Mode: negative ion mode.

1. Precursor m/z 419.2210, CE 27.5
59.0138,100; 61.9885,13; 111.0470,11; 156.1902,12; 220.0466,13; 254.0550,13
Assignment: Unassigned.

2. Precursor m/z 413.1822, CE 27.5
59.0139,100 "C2H3O2-"; 71.0139,3
Assignment: Ion formula C20H29O9-; adduct and structure open. (p = 0.99).

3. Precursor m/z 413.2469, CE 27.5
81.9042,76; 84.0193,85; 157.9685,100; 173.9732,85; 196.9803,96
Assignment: Unknown.

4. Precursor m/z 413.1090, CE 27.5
59.0139,30 "C2H3O2-"; 71.0138,16 "C3H3O2-"; 73.0295,39 "C3H5O2-"; 85.0295,11 "C4H5O2-"; 101.0244,23 "C4H5O3-"; 109.0295,87 "C6H5O2-"; 115.0401,31 "C5H7O3-"; 125.0244,9 "C6H5O3-"; 152.0117,17 "C7H4O4-•"; 153.0193,100 "C7H5O4-"; 161.0454,17 "C6H9O5-"; 195.0297,27 "C9H7O5-"; 233.1026,8 "C10H17O6-"; 255.0510,29 "C11H11O7-"; 277.0934,8 "C11H17O8-"; 297.0619,24 "C13H13O8-"; 369.1191,61 "C17H21O9- (loss of CO2)"; 413.1094,85 "C18H21O11- precursor"
Assignment: Likely formula C18H22O11 ([M-H]-, ion C18H21O11-). (p = 0.99).

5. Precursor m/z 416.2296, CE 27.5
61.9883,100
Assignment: Ion formula C20H34NO8-; adduct and structure open. (p = 0.93).

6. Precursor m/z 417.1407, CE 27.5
59.0139,60 "C2H3O2-"; 96.9600,4; 122.0373,3; 123.0451,3; 135.0452,10 "C8H7O2-"; 150.0323,98 "C8H6O3-•"; 165.0556,88 "C9H9O3-"; 179.0350,9 "C9H7O4-"; 180.0429,19 "C9H8O4-•"; 195.0664,100 "C10H11O4-"
Assignment: Ion formula probably C18H25O11-. (p = 0.83).
Candidates for C16H22O9 [M+CH3COO]-, with the chance of each: COc1cc(C(=O)CCO)ccc1OC1OC(CO)C(O)C(O)C1O (0.30) | something else (0.70)

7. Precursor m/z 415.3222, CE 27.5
70.0176,2; 71.0140,15 "C3H3O2-"; 95.0061,2; 123.0816,3 "C8H11O-"; 158.1623,2; 306.0029,2; 327.2691,2; 341.2867,8; 343.3010,69 "C24H39O- (loss of C3H4O2)"; 345.8513,2; 357.2787,3; 375.2928,17; 415.3224,100 "C27H43O3- precursor"
Assignment: Ion formula C27H43O3-; adduct and structure open. (p = 1.00).

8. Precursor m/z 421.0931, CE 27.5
59.0139,9 "C2H3O2-"; 93.0344,21 "C6H5O-"; 119.0502,72 "C8H7O-"; 137.0244,83 "C7H5O3-"; 169.0295,8; 185.0242,15; 187.0399,8 "C11H7O3-"; 197.0245,11; 213.0195,24; 225.0199,15; 241.0148,15; 243.0305,2; 269.0094,100; 283.0233,2; 295.0258,15; 301.0346,8 "C15H9O7-"; 389.0671,86 "C22H13O7- (loss of CH4O)"
Assignment: Ion formula probably C23H17O8-. (p = 0.86).

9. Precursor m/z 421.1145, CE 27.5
57.0345,3; 59.0137,3; 71.0138,3; 85.0295,17 "C4H5O2-"; 113.0245,41 "C5H5O3-"; 117.0346,38 "C8H5O-"; 119.0502,13 "C8H7O-"; 145.0296,100 "C9H5O2-"; 161.0243,5 "C9H5O3-"; 163.0400,11 "C9H7O3-"; 187.0402,5 "C11H7O3-"; 421.1138,2 "C20H21O10- precursor"
Assignment: Likely formula C20H22O10 ([M-H]-, ion C20H21O10-). (p = 0.93).

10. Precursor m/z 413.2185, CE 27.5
59.0139,100 "C2H3O2-"; 71.0139,10 "C3H3O2-"; 85.0295,4; 92.1014,3; 101.0243,2; 173.0967,3; 191.1079,7 "C12H15O2-"
Assignment: Likely formula C21H34O8 ([M-H]-, ion C21H33O8-). (p = 0.95).
Candidates for C21H34O8 [M-H]-, with the chance of each: CC(=O)OC1C(OC(C)CCC2C(C)=CC(=O)CC2(C)C)OC(CO)C(O)C1O (in silico) (0.10) | something else (0.90)

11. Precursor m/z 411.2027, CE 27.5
59.0139,100 "C2H3O2-"; 71.0138,22 "C3H3O2-"; 73.0295,27 "C3H5O2-"; 83.0139,6 "C4H3O2-"; 85.0295,5 "C4H5O2-"; 89.0245,7 "C3H5O3-"; 101.0245,17 "C4H5O3-"; 113.0246,9 "C5H5O3-"; 119.0351,2; 137.0974,13 "C9H13O-"; 161.0455,3; 161.0604,2
Assignment: Likely formula C21H32O8 ([M-H]-, ion C21H31O8-). (p = 0.97).
Candidates for C21H32O8 [M-H]-, with the chance of each: CC(=O)OCC1OC(OC(C)C=CC2C(C)=CC(=O)CC2(C)C)C(O)C(O)C1O (0.29) | CC(=O)OC1C(OC(C)C=CC2C(C)=CC(=O)CC2(C)C)OC(CO)C(O)C1O (in silico) (0.03) | something else (0.68)

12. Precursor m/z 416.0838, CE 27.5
61.9883,11; 85.0294,7 "C4H5O2-"; 93.0346,2; 161.0246,2; 191.0563,100 "C7H11O6-"; 353.0885,8
Assignment: Ion formula probably C16H18NO12-. (p = 0.78).

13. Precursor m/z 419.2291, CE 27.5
59.0139,100 "C2H3O2-"; 71.0139,36 "C3H3O2-"; 83.0142,4; 85.0296,12 "C4H5O2-"; 89.0244,33 "C3H5O3-"; 95.0141,4; 101.0245,24 "C4H5O3-"; 113.0244,14 "C5H5O3-"; 119.0350,16 "C4H7O4-"; 119.0501,3; 163.1497,2; 239.1651,9 "C14H23O3-"; 419.2295,53 "C20H35O9- precursor"
Assignment: Ion formula C20H35O9-; adduct and structure open. (p = 1.00).

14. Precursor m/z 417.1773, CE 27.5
59.0138,100 "C2H3O2-"; 71.0138,41 "C3H3O2-"; 72.9932,2; 78.9190,2; 83.0139,2; 85.0295,9 "C4H5O2-"; 89.0244,44 "C3H5O3-"; 95.0139,5 "C5H3O2-"; 96.9602,5; 101.0243,26 "C4H5O3-"; 113.0246,14 "C5H5O3-"; 119.0349,15 "C4H7O4-"; 179.0560,2; 237.1134,8 "C13H17O4-"; 417.1776,13 "C19H29O10- precursor"
Assignment: Likely formula C19H30O10 ([M-H]-, ion C19H29O10-). (p = 0.98).

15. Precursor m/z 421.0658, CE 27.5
78.9590,8; 79.9575,2; 96.9601,100 "HO4S-"
Assignment: Likely formula C12H22O14S ([M-H]-, ion C12H21O14S-). (p = 0.97).

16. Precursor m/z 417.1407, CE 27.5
59.0139,100 "C2H3O2-"; 71.0138,34 "C3H3O2-"; 73.0295,41 "C3H5O2-"; 75.0087,19 "C2H3O3-"; 83.0140,10 "C4H3O2-"; 85.0296,10 "C4H5O2-"; 89.0244,19 "C3H5O3-"; 96.9603,17; 101.0244,28 "C4H5O3-"; 113.0245,21 "C5H5O3-"; 129.0193,8 "C5H5O4-"; 135.0451,15 "C8H7O2-"; 150.0323,38 "C8H6O3-•"; 161.0453,8 "C6H9O5-"; 165.0557,28 "C9H9O3-"; 179.0350,7 "C9H7O4-"; 195.0512,47 "C6H11O7-"; 379.0652,7
Assignment: Likely formula C18H26O11 ([M-H]-, ion C18H25O11-). (p = 0.72).

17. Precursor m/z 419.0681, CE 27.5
57.0346,21 "C3H5O-"; 59.0138,12 "C2H3O2-"; 71.0139,9 "C3H3O2-"; 72.9933,4; 75.0089,3; 83.0139,6 "C4H3O2-"; 85.0295,7 "C4H5O2-"; 87.0088,100 "C3H3O3-"; 89.0245,4; 96.9602,6; 96.9698,3; 99.0089,4 "C4H3O3-"; 101.0244,6 "C4H5O3-"; 111.0089,6 "C5H3O3-"; 129.0194,21 "C5H5O4-"; 147.0302,21 "C5H7O5-"; 191.0200,42 "C6H7O7-"; 209.0307,16 "C6H9O8-"
Assignment: Ion formula C12H19O16-; adduct and structure open. (p = 0.95).
Candidates for C6H10O8 [2M-H]-, with the chance of each: Mucic acid, O=C(O)C(O)C(O)C(O)C(O)C(=O)O (0.30) | O=C(O)C1(O)OC1(O)C(O)C(O)CO (0.08) | 2,3,4,4-tetrahydroxyhexanedioic acid, O=C(O)CC(O)(O)C(O)C(O)C(=O)O (0.04) | something else (0.58)

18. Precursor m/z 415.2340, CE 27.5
59.0138,100 "C2H3O2-"; 71.0138,7 "C3H3O2-"; 73.0295,3; 85.0296,5 "C4H5O2-"; 101.0244,5 "C4H5O3-"; 113.0246,2; 161.0455,2; 373.2237,7 "C19H33O7- (loss of C2H2O)"
Assignment: Likely formula C21H36O8 ([M-H]-, ion C21H35O8-). (p = 0.96).

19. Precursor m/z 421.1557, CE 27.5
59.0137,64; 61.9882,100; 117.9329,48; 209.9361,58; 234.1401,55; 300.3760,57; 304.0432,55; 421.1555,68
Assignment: Unknown.

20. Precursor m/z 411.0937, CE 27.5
59.0139,83 "C2H3O2-"; 71.0138,23 "C3H3O2-"; 83.0140,14 "C4H3O2-"; 85.0295,58 "C4H5O2-"; 87.0088,26 "C3H3O3-"; 89.0244,16 "C3H5O3-"; 93.0345,91 "C6H5O-"; 101.0245,29 "C4H5O3-"; 111.0088,30 "C5H3O3-"; 113.0242,16 "C5H5O3-"; 129.0193,36 "C5H5O4-"; 133.0296,25 "C8H5O2-"; 136.0165,44 "C7H4O3-•"; 137.0244,98 "C7H5O3-"; 153.0192,14 "C7H5O4-"; 161.0247,40 "C9H5O3-"; 179.0351,100 "C9H7O4-"; 239.0564,65 "C11H11O6-"
Assignment: Likely formula C18H20O11 ([M-H]-, ion C18H19O11-). (p = 0.93).

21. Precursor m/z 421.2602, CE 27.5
59.0140,13 "C2H3O2-"; 95.0503,5 "C6H7O-"; 113.0609,48 "C6H9O2-"; 123.0456,5 "C7H7O2-"; 125.0975,4 "C8H13O-"; 135.0818,5 "C9H11O-"; 153.0923,6 "C9H13O2-"; 163.1128,7 "C11H15O-"; 171.1023,10 "C9H15O3-"; 185.1185,13 "C10H17O3-"; 191.1446,13 "C13H19O-"; 209.1179,24 "C12H17O3-"; 225.1142,6 "C12H17O4-"; 245.1911,28 "C17H25O-"; 289.1813,100 "C18H25O3-"; 307.1924,96 "C18H27O4-"; 325.2030,32 "C18H29O5- (loss of C6H8O)"; 403.2489,4 "C24H35O5- (loss of H2O)"
Assignment: Likely formula C24H38O6 ([M-H]-, ion C24H37O6-). (p = 0.81).

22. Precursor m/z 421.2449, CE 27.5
55.0189,3 "C3H3O-"; 57.0347,1; 59.0139,22 "C2H3O2-"; 71.0138,11 "C3H3O2-"; 73.0294,5 "C3H5O2-"; 83.0137,4 "C4H3O2-"; 85.0294,7 "C4H5O2-"; 87.0088,2 "C3H3O3-"; 89.0246,1; 95.0139,1; 101.0245,8 "C4H5O3-"; 113.0248,4 "C5H5O3-"; 119.0505,2 "C8H7O-"; 145.0297,4 "C9H5O2-"; 241.1807,2 "C14H25O3-"; 259.1917,32 "C14H27O4-"; 403.2345,5 "C20H35O8- (loss of H2O)"; 421.2451,100 "C20H37O9- precursor"
Assignment: Likely formula C20H38O9 ([M-H]-, ion C20H37O9-). (p = 0.99).

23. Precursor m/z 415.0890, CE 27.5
59.0139,9 "C2H3O2-"; 81.0345,15 "C5H5O-"; 83.0139,10 "C4H3O2-"; 95.0503,20 "C6H7O-"; 97.0292,4 "C5H5O2-"; 99.0451,6 "C5H7O2-"; 123.0452,20 "C7H7O2-"; 125.0245,22 "C6H5O3-"; 137.0608,21; 139.0405,3 "C7H7O3-"; 165.0558,5; 167.0351,47 "C8H7O4-"; 179.0350,7 "C9H7O4-"; 181.0506,4 "C9H9O4-"; 209.0458,100 "C10H9O5-"; 239.0565,16; 329.0876,4; 371.0992,4
Assignment: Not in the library, but it fragments like Phloracetophenone 4'-O-glucoside (CC(=O)c1c(O)cc(OC2OC(CO)C(O)C(O)C2O)cc1O) offset by +86.0004 = +C3H2O3. That gives C17H20O12 ([M-H]-). The link is tentative. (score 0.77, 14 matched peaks).

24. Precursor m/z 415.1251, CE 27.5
59.0138,22 "C2H3O2-"; 71.0137,9 "C3H3O2-"; 85.0294,4; 89.0244,6 "C3H5O3-"; 101.0243,6 "C4H5O3-"; 108.0220,4; 109.0295,36 "C6H5O2-"; 123.0452,4 "C7H7O2-"; 135.0450,4; 146.0374,3; 152.0115,26 "C7H4O4-•"; 153.0194,51 "C7H5O4-"; 167.0351,6 "C8H7O4-"; 179.0352,3; 195.0299,87 "C9H7O5-"; 255.0512,100 "C11H11O7-"; 315.0715,5 "C13H15O9-"; 371.0984,7 "C16H19O10- (loss of C2H4O)"
Assignment: Likely formula C18H24O11 ([M-H]-, ion C18H23O11-). (p = 0.99).
Candidates for C18H24O11 [M-H]-, with the chance of each: O=C(OCC1OC(OCC(=CCO)CO)C(O)C(O)C1O)c1ccc(O)c(O)c1 (in silico) (0.13) | CC(CCOC1OC(COC(=O)c2ccc(O)c(O)c2)C(O)C(O)C1O)C(=O)O (in silico) (0.04) | something else (0.83)

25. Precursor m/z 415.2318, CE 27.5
74.9910,6 "C2H3OS-"; 77.0067,64 "C2H5OS-"; 147.0816,3; 149.0972,2; 163.1133,3; 187.1136,2; 337.2180,100 "C23H29O2- (loss of C2H6OS)"; 338.2202,2; 415.2316,16 "C25H35O3S- precursor"
Assignment: Ion formula C25H35O3S-; adduct and structure open. (p = 0.92).

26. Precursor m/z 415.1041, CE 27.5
59.0139,32 "C2H3O2-"; 60.0172,3; 63.0241,8 "C5H3-"; 65.0034,8 "C4HO-"; 71.0141,3 "C3H3O2-"; 83.0141,7 "C4H3O2-"; 93.0347,4 "C6H5O-"; 107.0139,25; 108.0219,17 "C6H4O2-•"; 119.0502,26 "C8H7O-"; 136.0166,24 "C7H4O3-•"; 151.0038,55; 164.0117,37; 165.0193,2; 177.0195,11 "C9H5O4-"; 196.0018,15; 271.0615,64 "C15H11O5-"; 415.1038,100 "C21H19O9- precursor"
Assignment: Likely formula C21H20O9 ([M-H]-, ion C21H19O9-). Likely class: Flavonoids. (p = 0.94).

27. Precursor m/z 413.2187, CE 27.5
59.0139,100 "C2H3O2-"; 71.0138,5 "C3H3O2-"; 73.0295,2; 85.0297,2; 89.0245,2; 101.0244,3
Assignment: Likely formula C21H34O8 ([M-H]-, ion C21H33O8-). (p = 0.98).
Candidates for C21H34O8 [M-H]-, with the chance of each: CC(=O)OC1C(OC(C)CCC2C(C)=CC(=O)CC2(C)C)OC(CO)C(O)C1O (in silico) (0.10) | something else (0.90)

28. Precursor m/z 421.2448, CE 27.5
55.0188,3 "C3H3O-"; 57.0345,1; 59.0138,22 "C2H3O2-"; 61.9884,1; 71.0138,11 "C3H3O2-"; 73.0295,4 "C3H5O2-"; 83.0139,4 "C4H3O2-"; 85.0296,5 "C4H5O2-"; 87.0088,2 "C3H3O3-"; 89.0246,2 "C3H5O3-"; 92.1079,1; 101.0244,8 "C4H5O3-"; 113.0247,5 "C5H5O3-"; 145.0295,3 "C9H5O2-"; 241.1806,2 "C14H25O3-"; 259.1915,35 "C14H27O4-"; 403.2352,4 "C20H35O8- (loss of H2O)"; 421.2448,100 "C20H37O9- precursor"
Assignment: Likely formula C20H38O9 ([M-H]-, ion C20H37O9-). (p = 0.99).

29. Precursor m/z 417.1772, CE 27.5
59.0139,100 "C2H3O2-"; 71.0138,23 "C3H3O2-"; 73.0295,5 "C3H5O2-"; 83.0139,2; 85.0298,9 "C4H5O2-"; 89.0245,18 "C3H5O3-"; 101.0245,15 "C4H5O3-"; 113.0246,10 "C5H5O3-"; 119.0352,5 "C4H7O4-"; 161.0457,13 "C6H9O5-"; 177.0919,6 "C11H13O2-"; 179.0566,5 "C6H11O6-"; 357.1561,19 "C17H25O8- (loss of C2H4O2)"
Assignment: Ion formula C19H29O10-; adduct and structure open. (p = 1.00).

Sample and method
Study organism: Alsophila spinulosa
MS platform: Q Exactive
Dataset: Reference metabolome of Alsophila spinulosa, several tissues, redundant spectra removed
